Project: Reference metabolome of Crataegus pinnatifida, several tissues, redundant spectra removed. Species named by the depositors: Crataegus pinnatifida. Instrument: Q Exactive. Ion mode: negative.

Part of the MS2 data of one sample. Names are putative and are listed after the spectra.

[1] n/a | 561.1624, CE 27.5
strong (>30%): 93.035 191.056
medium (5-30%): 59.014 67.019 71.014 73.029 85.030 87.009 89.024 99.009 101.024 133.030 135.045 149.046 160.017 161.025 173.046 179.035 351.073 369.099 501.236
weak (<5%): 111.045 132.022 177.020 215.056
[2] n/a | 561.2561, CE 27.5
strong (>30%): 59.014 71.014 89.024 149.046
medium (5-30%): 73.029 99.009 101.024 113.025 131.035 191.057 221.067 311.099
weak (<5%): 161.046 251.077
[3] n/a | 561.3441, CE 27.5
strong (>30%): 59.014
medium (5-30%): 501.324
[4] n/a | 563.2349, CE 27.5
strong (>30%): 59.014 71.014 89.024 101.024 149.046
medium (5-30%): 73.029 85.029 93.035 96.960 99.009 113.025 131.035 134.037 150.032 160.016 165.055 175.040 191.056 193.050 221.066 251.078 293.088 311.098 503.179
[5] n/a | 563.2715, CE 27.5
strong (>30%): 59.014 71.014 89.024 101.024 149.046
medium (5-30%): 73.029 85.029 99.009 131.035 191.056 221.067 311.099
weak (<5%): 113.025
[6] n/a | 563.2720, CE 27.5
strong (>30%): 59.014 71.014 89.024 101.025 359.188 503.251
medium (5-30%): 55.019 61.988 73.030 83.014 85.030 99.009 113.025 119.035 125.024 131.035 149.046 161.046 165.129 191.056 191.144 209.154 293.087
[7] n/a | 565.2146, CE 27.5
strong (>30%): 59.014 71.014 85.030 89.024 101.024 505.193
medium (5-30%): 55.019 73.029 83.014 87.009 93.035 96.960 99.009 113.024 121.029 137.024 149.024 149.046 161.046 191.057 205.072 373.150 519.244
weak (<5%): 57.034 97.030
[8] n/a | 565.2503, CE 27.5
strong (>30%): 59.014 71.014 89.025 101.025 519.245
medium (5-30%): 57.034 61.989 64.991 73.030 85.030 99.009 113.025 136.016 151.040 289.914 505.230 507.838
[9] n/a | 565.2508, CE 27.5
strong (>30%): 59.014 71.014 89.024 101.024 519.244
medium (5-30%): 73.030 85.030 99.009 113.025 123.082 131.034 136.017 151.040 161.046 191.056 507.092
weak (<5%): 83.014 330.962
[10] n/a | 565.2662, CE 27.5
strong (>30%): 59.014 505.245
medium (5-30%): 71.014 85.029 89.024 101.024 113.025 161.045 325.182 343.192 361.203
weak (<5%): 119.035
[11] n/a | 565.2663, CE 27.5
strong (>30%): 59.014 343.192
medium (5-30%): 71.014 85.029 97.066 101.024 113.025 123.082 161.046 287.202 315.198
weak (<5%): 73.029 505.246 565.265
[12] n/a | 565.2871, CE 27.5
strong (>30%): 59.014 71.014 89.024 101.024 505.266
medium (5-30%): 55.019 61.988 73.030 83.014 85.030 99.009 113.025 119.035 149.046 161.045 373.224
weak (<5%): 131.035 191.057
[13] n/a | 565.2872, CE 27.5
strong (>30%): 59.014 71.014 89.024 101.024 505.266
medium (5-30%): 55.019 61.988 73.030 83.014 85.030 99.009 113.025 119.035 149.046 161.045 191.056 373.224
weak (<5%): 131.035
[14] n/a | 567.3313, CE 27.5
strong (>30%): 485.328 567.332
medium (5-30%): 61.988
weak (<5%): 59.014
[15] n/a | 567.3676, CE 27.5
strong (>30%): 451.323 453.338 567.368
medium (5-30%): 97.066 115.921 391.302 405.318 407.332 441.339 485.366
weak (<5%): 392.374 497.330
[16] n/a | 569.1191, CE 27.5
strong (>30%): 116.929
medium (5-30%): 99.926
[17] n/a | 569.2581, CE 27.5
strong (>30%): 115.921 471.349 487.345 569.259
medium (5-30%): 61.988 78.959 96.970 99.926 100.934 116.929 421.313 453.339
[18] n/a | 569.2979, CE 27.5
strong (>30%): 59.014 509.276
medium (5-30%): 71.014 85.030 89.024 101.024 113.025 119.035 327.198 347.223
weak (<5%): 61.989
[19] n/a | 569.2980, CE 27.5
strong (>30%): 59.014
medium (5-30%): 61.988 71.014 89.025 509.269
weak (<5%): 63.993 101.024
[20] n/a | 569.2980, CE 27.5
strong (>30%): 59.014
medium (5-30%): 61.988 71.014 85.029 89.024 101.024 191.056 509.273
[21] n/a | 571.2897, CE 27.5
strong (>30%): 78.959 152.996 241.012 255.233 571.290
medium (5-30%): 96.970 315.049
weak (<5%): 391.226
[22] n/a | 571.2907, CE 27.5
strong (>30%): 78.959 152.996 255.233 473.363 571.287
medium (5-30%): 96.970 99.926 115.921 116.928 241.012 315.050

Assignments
1 (561.1624): Likely formula C27H30O13 ([M-H]-, ion C27H29O13-). Estimated probability 0.98.
2 (561.2561): Composition C26H41O13-; not identified further.
3 (561.3441): Composition C32H49O8-; not identified further.
4 (563.2349): Likely formula C24H38O12 ([M+HCOO]-, ion C25H39O14-).
Possible structures for C24H38O12 [M+HCOO]- (probability): CC(=O)C=CC12OC1(C)CC(OC1OC(COC3OCC(O)(CO)C3O)C(O)C(O)C1O)CC2(C)C 0.18; not listed 0.82
5 (563.2715): Composition C26H43O13-; not identified further. Estimated probability 0.99.
6 (563.2720): Composition C26H43O13-; not identified further. Estimated probability 0.96.
7 (565.2146): Likely formula C22H34O13 ([M+CH3COO]-, ion C24H37O15-).
8 (565.2503): Composition C25H41O14-; not identified further. Estimated probability 1.00.
9 (565.2508): Composition C25H41O14-; not identified further.
10 (565.2662): Composition C29H41O11-; not identified further. Likely class: Steroids and steroid derivatives.
11 (565.2663): Likely formula C29H42O11 ([M-H]-, ion C29H41O11-). Likely class: Steroids and steroid derivatives. Estimated probability 0.96.
12 (565.2871): Composition C26H45O13-; not identified further.
13 (565.2872): Likely formula C24H42O11 ([M+CH3COO]-, ion C26H45O13-). Estimated probability 0.92.
14 (567.3313): Not annotated.
15 (567.3676): No annotation.
16 (569.1191): Unknown.
17 (569.2581): Unknown.
18 (569.2979): Composition C29H45O11-; not identified further. Likely class: Prenol lipids. Estimated probability 0.98.
19 (569.2980): C29H46O11, [M-H]-: C=C1C(OC2OC(CO)C(O)C(O)C2O)CC2C(C)(C)C(O)CCC2(C)C1CCC(C)=CCOC(=O)CC(=O)O or an isomer (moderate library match). (Lipids and lipid-like molecules / Prenol lipids)
20 (569.2980): [M-H]- of C29H46O11; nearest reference C=C1C(OC2OC(CO)C(O)C(O)C2O)CC2C(C)(C)C(O)CCC2(C)C1CCC(C)=CCOC(=O)CC(=O)O, or a close isomer. Compound class: Lipids and lipid-like molecules / Prenol lipids.
21 (571.2897): Level 3: LPI 16:0 | C25H49O12P | [M-H]-.
22 (571.2907): Fragments are those of a lysophosphatidylinositol. Mass fits LPI 16:0, C25H49O12P, as [M-H]-.
